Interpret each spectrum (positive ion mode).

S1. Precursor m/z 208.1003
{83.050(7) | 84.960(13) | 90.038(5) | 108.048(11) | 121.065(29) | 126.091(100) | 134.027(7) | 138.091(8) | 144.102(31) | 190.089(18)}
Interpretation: C8H18NO3S+; most likely C8H17NO3S as [M+H]+. No structure assigned. Estimated probability 0.94. RT = 1.0 min.
Annotated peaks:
- 83.050 C5H7O+
- 90.038 C3H8NS+
- 108.048 C3H10NOS+
- 121.065 C8H9O+
- 126.091 C7H12NO+
- 134.027 C4H8NO2S+
- 138.091 C8H12NO+
- 144.102 C7H14NO2+
- 190.089 C8H16NO2S+

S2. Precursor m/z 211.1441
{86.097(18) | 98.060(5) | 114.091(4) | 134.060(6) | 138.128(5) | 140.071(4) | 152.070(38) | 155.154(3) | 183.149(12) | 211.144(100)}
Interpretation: Ion formula C11H19N2O2+; adduct and structure open. Class: Carboxylic acids and derivatives. Estimated probability 1.00. RT = 0.6 min.
Annotated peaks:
- 86.097 C5H12N+
- 98.060 C5H8NO+
- 114.091 C6H12NO+
- 134.060 C8H8NO+
- 138.128 C9H16N+
- 140.071 C7H10NO2+
- 152.070 C8H10NO2+
- 155.154 C9H19N2+
- 183.149 C10H19N2O+
- 211.144 C11H19N2O2+ (precursor)

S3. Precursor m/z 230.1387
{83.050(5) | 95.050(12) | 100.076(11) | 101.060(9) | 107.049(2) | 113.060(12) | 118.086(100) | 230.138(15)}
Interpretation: Ion formula C11H20NO4+; adduct and structure open. Estimated probability 1.00. RT = 0.6 min.
Annotated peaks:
- 83.050 C5H7O+
- 95.050 C6H7O+
- 100.076 C5H10NO+
- 101.060 C5H9O2+
- 113.060 C6H9O2+
- 118.086 C5H12NO2+
- 230.138 C11H20NO4+ (precursor)

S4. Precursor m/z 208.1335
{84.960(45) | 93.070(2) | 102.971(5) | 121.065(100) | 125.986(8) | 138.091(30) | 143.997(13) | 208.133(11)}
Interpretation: Ion formula C12H18NO2+; adduct and structure open. Class: Phenols. Estimated probability 1.00. RT = 0.4 min.
Annotated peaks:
- 121.065 C8H9O+
- 138.091 C8H12NO+
- 208.133 C12H18NO2+ (precursor)

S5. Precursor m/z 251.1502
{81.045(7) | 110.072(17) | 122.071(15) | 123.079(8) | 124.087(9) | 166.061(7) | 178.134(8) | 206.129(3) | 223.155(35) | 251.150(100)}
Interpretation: Ion formula probably C12H19N4O2+. Estimated probability 0.51. RT = 1.0 min.
Ranked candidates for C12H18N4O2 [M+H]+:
- CC(=CCCO)N(C=O)Cc1cnc(C)nc1N (0.20)
- Cyclo(histidyl-leucyl), CC(C)CC1NC(=O)C(Cc2cnc[nH]2)NC1=O (0.12)
- other (0.68)
Annotated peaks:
- 81.045 C4H5N2+
- 110.072 C5H8N3+
- 122.071 C6H8N3+
- 123.079 C6H9N3+•
- 124.087 C6H10N3+
- 166.061 C7H8N3O2+
- 178.134 C10H16N3+
- 206.129 C11H16N3O+
- 223.155 C11H19N4O+
- 251.150 C12H19N4O2+ (precursor)

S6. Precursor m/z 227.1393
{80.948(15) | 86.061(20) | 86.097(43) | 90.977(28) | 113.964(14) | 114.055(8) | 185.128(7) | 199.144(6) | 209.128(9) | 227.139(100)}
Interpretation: C11H19N2O3+; most likely C11H18N2O3 as [M+H]+. No structure assigned. Class: Carboxylic acids and derivatives. Estimated probability 0.96. RT = 0.3 min.
Ranked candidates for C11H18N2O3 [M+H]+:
- cyclo(L-Leu-L-4-Hyp), CC(C)CC1NC(=O)C2CC(O)CN2C1=O (0.10)
- CCC(C)C1NC(=O)C2CC(O)CN2C1=O (0.08)
- CC(C)CC1NC(=O)C2C(O)CCN2C1=O (0.07)
- CC(C)CC1N=C(O)C2CCC(O)N2C1=O (0.03)
- other (0.72)
Annotated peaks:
- 86.061 C4H8NO+
- 86.097 C5H12N+
- 114.055 C5H8NO2+
- 185.128 C9H17N2O2+
- 199.144 C10H19N2O2+
- 209.128 C11H17N2O2+
- 227.139 C11H19N2O3+ (precursor)

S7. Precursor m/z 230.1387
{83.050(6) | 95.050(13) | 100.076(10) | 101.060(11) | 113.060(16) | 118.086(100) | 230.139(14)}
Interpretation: Ion formula C11H20NO4+; adduct and structure open. Estimated probability 1.00. RT = 0.5 min.
Annotated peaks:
- 83.050 C5H7O+
- 95.050 C6H7O+
- 100.076 C5H10NO+
- 101.060 C5H9O2+
- 113.060 C6H9O2+
- 118.086 C5H12NO2+
- 230.139 C11H20NO4+ (precursor)

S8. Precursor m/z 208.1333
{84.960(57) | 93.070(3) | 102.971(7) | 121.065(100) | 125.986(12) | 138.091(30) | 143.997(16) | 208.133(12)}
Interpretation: Ion formula C12H18NO2+; adduct and structure open. Class: Phenols. Estimated probability 1.00. RT = 0.5 min.
Annotated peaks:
- 121.065 C8H9O+
- 138.091 C8H12NO+
- 208.133 C12H18NO2+ (precursor)

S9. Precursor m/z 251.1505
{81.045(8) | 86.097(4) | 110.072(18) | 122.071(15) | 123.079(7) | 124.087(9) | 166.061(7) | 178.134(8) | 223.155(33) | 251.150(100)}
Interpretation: Ion formula probably C12H19N4O2+. Estimated probability 0.51. RT = 0.8 min.
Ranked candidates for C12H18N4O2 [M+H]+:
- CC(=CCCO)N(C=O)Cc1cnc(C)nc1N (0.20)
- Cyclo(histidyl-leucyl), CC(C)CC1NC(=O)C(Cc2cnc[nH]2)NC1=O (0.12)
- other (0.68)
Annotated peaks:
- 81.045 C4H5N2+
- 86.097 C5H12N+
- 110.072 C5H8N3+
- 122.071 C6H8N3+
- 123.079 C6H9N3+•
- 124.087 C6H10N3+
- 166.061 C7H8N3O2+
- 178.134 C10H16N3+
- 223.155 C11H19N4O+
- 251.150 C12H19N4O2+ (precursor)

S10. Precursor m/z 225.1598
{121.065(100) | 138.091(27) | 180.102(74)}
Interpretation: Ion formula C12H21N2O2+; adduct and structure open. Class: Phenols. Estimated probability 1.00. RT = 0.6 min.
Ranked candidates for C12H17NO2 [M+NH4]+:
- C4 0 N-Acyl Tyramine, CCCC(=O)NCCc1ccc(O)cc1 (0.13)
- other (0.87)
Annotated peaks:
- 121.065 C8H9O+
- 138.091 C8H12NO+
- 180.102 C10H14NO2+

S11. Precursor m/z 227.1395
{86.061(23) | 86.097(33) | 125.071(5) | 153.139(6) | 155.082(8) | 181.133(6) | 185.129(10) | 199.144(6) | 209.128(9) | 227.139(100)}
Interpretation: C11H19N2O3+; most likely C11H18N2O3 as [M+H]+. No structure assigned. Class: Carboxylic acids and derivatives. Estimated probability 0.93. RT = 0.9 min.
Ranked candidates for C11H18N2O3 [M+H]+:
- CC(C)CC1NC(=O)C2C(O)CCN2C1=O (0.27)
- cyclo(L-Leu-L-4-Hyp), CC(C)CC1NC(=O)C2CC(O)CN2C1=O (0.12)
- cyclo(2-Hydroxy-Pro-Leu), CC(C)CC1NC(=O)C2(O)CCCN2C1=O (0.09)
- CCC(C)C1NC(=O)C2C(O)CCN2C1=O (0.06)
- CC(C)CC1N=C(O)C2CCC(O)N2C1=O (0.06)
- other (0.40)
Annotated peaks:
- 86.061 C4H8NO+
- 86.097 C5H12N+
- 125.071 C6H9N2O+
- 153.139 C9H17N2+
- 155.082 C7H11N2O2+
- 181.133 C10H17N2O+
- 185.129 C9H17N2O2+
- 199.144 C10H19N2O2+
- 209.128 C11H17N2O2+
- 227.139 C11H19N2O3+ (precursor)

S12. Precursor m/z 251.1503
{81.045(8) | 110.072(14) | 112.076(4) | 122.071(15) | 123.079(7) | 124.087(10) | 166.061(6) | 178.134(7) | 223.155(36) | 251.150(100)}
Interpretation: Ion formula probably C12H19N4O2+. Estimated probability 0.51. RT = 0.9 min.
Ranked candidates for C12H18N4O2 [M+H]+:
- CC(=CCCO)N(C=O)Cc1cnc(C)nc1N (0.20)
- Cyclo(histidyl-leucyl), CC(C)CC1NC(=O)C(Cc2cnc[nH]2)NC1=O (0.12)
- other (0.68)
Annotated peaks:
- 81.045 C4H5N2+
- 110.072 C5H8N3+
- 122.071 C6H8N3+
- 123.079 C6H9N3+•
- 124.087 C6H10N3+
- 166.061 C7H8N3O2+
- 178.134 C10H16N3+
- 223.155 C11H19N4O+
- 251.150 C12H19N4O2+ (precursor)

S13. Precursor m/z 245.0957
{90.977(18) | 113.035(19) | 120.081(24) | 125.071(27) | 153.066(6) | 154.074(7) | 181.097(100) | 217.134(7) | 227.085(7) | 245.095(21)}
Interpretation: C10H17N2O3S+; most likely C10H16N2O3S as [M+H]+. No structure assigned. Class: Carboxylic acids and derivatives. Estimated probability 0.99. RT = 1.0 min.
Ranked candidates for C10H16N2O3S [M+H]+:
- Cyclo(L-Pro-OMet), C[S+]([O-])CCC1NC(=O)C2CCCN2C1=O (0.24)
- other (0.76)
Annotated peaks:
- 113.035 C4H5N2O2+
- 120.081 C8H10N+
- 125.071 C6H9N2O+
- 153.066 C7H9N2O2+
- 181.097 C9H13N2O2+
- 227.085 C10H15N2O2S+
- 245.095 C10H17N2O3S+ (precursor)

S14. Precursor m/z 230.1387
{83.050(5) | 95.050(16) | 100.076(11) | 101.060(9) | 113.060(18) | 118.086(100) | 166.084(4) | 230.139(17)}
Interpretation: Ion formula C11H20NO4+; adduct and structure open. Estimated probability 1.00. RT = 0.9 min.
Annotated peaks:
- 83.050 C5H7O+
- 95.050 C6H7O+
- 100.076 C5H10NO+
- 101.060 C5H9O2+
- 113.060 C6H9O2+
- 118.086 C5H12NO2+
- 230.139 C11H20NO4+ (precursor)

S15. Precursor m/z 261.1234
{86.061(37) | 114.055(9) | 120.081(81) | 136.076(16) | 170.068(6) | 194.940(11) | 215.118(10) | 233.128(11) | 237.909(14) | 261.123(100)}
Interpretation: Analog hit: Prolylyphenylalanine | O=C(O)C(Cc1ccccc1)N=C(O)C1CCCN1 | [M+H-H2O]+ | delta +15.9949 | +O. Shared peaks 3, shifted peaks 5. Ion formula C14H17N2O3+. The link is tentative. RT = 0.5 min.
Annotated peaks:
- 86.061 C4H8NO+
- 114.055 C5H8NO2+
- 120.081 C8H10N+
- 136.076 C8H10NO+
- 233.128 C13H17N2O2+
- 261.123 C14H17N2O3+ (precursor)

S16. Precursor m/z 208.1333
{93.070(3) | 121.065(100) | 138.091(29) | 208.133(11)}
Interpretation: Ion formula C12H18NO2+; adduct and structure open. Class: Phenols. Estimated probability 1.00. RT = 0.3 min.
Annotated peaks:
- 121.065 C8H9O+
- 138.091 C8H12NO+
- 208.133 C12H18NO2+ (precursor)

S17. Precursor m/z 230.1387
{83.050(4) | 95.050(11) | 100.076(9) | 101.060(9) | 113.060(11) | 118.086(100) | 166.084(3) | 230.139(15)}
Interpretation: Ion formula C11H20NO4+; adduct and structure open. Estimated probability 1.00. RT = 1.0 min.
Annotated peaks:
- 83.050 C5H7O+
- 95.050 C6H7O+
- 100.076 C5H10NO+
- 101.060 C5H9O2+
- 113.060 C6H9O2+
- 118.086 C5H12NO2+
- 230.139 C11H20NO4+ (precursor)

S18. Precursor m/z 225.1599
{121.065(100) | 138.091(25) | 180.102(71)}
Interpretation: Ion formula C12H21N2O2+; adduct and structure open. Class: Phenols. Estimated probability 1.00. RT = 0.7 min.
Annotated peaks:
- 121.065 C8H9O+
- 138.091 C8H12NO+
- 180.102 C10H14NO2+

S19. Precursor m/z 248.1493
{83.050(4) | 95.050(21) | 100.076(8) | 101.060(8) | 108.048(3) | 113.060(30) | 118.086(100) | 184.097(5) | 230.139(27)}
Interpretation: C11H22NO5+; most likely C11H21NO5 as [M+H]+. No structure assigned. Estimated probability 0.93. RT = 1.0 min.
Ranked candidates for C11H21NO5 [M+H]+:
- CC(C)C(NC(=O)CC(C)(O)CCO)C(=O)O (in silico) (0.08)
- CC(C)(CO)C(O)C(=O)NCCC(=O)CCO (0.03)
- other (0.89)
Annotated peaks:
- 83.050 C5H7O+
- 95.050 C6H7O+
- 100.076 C5H10NO+
- 101.060 C5H9O2+
- 113.060 C6H9O2+
- 118.086 C5H12NO2+
- 184.097 C9H14NO3+
- 230.139 C11H20NO4+

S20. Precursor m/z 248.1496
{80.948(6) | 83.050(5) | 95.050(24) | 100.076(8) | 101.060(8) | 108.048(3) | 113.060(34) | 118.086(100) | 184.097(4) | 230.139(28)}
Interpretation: C11H22NO5+; most likely C11H21NO5 as [M+H]+. No structure assigned. Estimated probability 0.90. RT = 0.9 min.
Annotated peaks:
- 83.050 C5H7O+
- 95.050 C6H7O+
- 100.076 C5H10NO+
- 101.060 C5H9O2+
- 113.060 C6H9O2+
- 118.086 C5H12NO2+
- 184.097 C9H14NO3+
- 230.139 C11H20NO4+

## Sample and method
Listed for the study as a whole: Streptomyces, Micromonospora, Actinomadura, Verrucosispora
Mass spectrometer: Q Exactive
Method: Q Exactive, C18, positive mode
Strain: PTE-028
Time: 7 days
Extract: ethyl acetate
Material: bacterial culture crude extract
Medium: medium A1
Title: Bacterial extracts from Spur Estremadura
